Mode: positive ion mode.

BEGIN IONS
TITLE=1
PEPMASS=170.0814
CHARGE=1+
96.0683 43
109.0761 55
110.0601 100 C6H8NO+
111.0441 32 C6H7O2+
124.0870 52
126.0551 35 C6H8NO2+
126.1028 27
138.0550 130 C7H8NO2+
139.0629 58 C7H9NO2+•
140.0343 32 C6H6NO3+
147.0247 17
152.0709 18 C8H10NO2+
155.0578 404 C7H9NO3+•
170.0811 999 C8H12NO3+ (precursor)
END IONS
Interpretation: The ion is C8H12NO3+. Estimated probability 1.00. It comes off at 19 s.

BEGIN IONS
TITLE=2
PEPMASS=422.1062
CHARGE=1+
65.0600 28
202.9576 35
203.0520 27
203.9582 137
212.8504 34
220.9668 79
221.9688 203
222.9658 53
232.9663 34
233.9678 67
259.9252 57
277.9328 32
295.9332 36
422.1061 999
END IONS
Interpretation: Not annotated. It comes off at 19 s.

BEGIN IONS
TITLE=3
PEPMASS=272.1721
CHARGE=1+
60.0561 107
70.0655 593 C4H8N+
98.0601 38 C5H8NO+
112.0870 116 C5H10N3+
116.0707 188 C5H10NO2+
157.1084 76 C6H13N4O+
158.0928 58 C6H12N3O2+
175.1191 329 C6H15N4O2+
195.1126 55 C10H15N2O2+
200.0440 25
213.1236 146 C10H17N2O3+
254.1625 57
255.1458 150 C11H19N4O3+
272.1720 999 C11H22N5O3+ (precursor)
END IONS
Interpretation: Formula C11H21N5O3, ion [M+H]+. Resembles Prolylarginine (N=C(N)NCCCC(NC(=O)C1CCCN1)C(=O)O) but not peak for peak; possibly an isomer. It comes off at 20 s.

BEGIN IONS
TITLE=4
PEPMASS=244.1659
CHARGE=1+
70.0655 87 C4H8N+
84.0810 999 C5H10N+
101.1074 150 C5H13N2+
112.0506 48 C4H6N3O+
116.0707 139 C5H10NO2+
129.1023 153 C6H13N2O+
147.1128 95 C6H15N2O2+
203.0527 155
209.1288 56 C11H17N2O2+
226.1195 53
226.1556 52 C11H20N3O2+
227.1019 35
227.1387 69 C11H19N2O3+
244.1661 270 C11H22N3O3+ (precursor)
END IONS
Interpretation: [M+H]+ of C11H21N3O3. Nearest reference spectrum Lysylproline, OC(=O)C1CCCN1C(=O)C(N)CCCCN; the fit is partial, so an isomer is as likely. It comes off at 20 s.

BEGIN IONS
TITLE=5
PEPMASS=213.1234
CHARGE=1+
70.0655 999 C4H8N+
116.0707 258 C5H10NO2+
177.0659 26
195.0762 23
195.1127 28
196.0607 34
213.1235 389 C10H17N2O3+ (precursor)
END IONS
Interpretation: The ion is C10H17N2O3+. Estimated probability 1.00. It comes off at 22 s.

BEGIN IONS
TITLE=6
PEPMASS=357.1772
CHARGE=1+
60.0449 73 C2H6NO+
70.0655 891 C4H8N+
157.0974 999 C7H13N2O2+
173.0923 421 C7H13N2O3+
185.0922 542 C8H13N2O3+
254.9513 55
258.9230 33
270.1451 156 C12H20N3O4+
282.1455 28
357.1758 104 C15H25N4O6+ (precursor)
END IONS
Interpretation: Ion C15H25N4O6+, likely [M+H]+ of C15H24N4O6; structure open. Estimated probability 1.00. It comes off at 23 s.
Candidates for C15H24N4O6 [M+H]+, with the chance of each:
- 21% NC(CO)C(=O)N1CCCC1C(=O)N1CCCC1C(=O)NCC(=O)O (in silico)
- 79% something else

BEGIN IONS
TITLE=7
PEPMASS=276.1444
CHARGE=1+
86.0966 376 C5H12N+
88.0395 225 C3H6NO2+
126.0551 258 C6H8NO2+
132.1021 272 C6H14NO2+
138.0551 999 C7H8NO2+
144.0658 234 C6H10NO3+
168.0660 177
172.9525 186
210.1127 303 C11H16NO3+
212.1283 163 C11H18NO3+
230.1389 737 C11H20NO4+
252.9191 134
258.1339 625 C12H20NO5+
276.1450 559 C12H22NO6+ (precursor)
END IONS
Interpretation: The ion is C12H22NO6+. Likely class: Carboxylic acids and derivatives. Estimated probability 1.00. It comes off at 24 s.
Candidates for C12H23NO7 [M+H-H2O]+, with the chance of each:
- 25% CC(C)CC(NC(C=O)C(O)C(O)C(O)CO)C(=O)O
- 6% CC(C)CC(NCC(=O)C(O)C(O)C(O)CO)C(=O)O
- 69% something else

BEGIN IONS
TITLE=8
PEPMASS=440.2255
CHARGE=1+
70.0655 186 C4H8N+
84.0445 46 C4H6NO+
112.0870 99 C5H10N3+
115.0866 38 C5H11N2O+
116.0707 292 C5H10NO2+
127.0865 25 C6H11N2O+
173.0923 404 C7H13N2O3+
181.0970 34 C9H13N2O2+
209.0922 82 C10H13N2O3+
240.1457 87 C10H18N5O2+
251.1137 25 C11H15N4O3+
268.1405 226 C11H18N5O3+
343.1726 40 C13H23N6O5+
440.2257 999 C18H30N7O6+ (precursor)
END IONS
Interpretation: Ion C18H30N7O6+, likely [M+H]+ of C18H29N7O6; structure open. Likely class: Polypeptides. Estimated probability 1.00. It comes off at 25 s.
Candidates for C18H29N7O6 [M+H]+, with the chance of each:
- 21% N=C(N)NCCCC(NC(=O)C1CCC(=O)N1)C(=O)NCC(=O)N1CCCC1C(=O)O (in silico)
- 79% something else

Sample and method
Source: Homo sapiens
MS platform: Q Exactive
Method: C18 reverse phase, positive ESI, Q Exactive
Material: saliva swab
Treatment: bacteriophage therapy with antibiotics
Clinical group: Staphylococcus aureus device infection
Extract: methanol-water (4:1)
Dataset: Bacteriophage
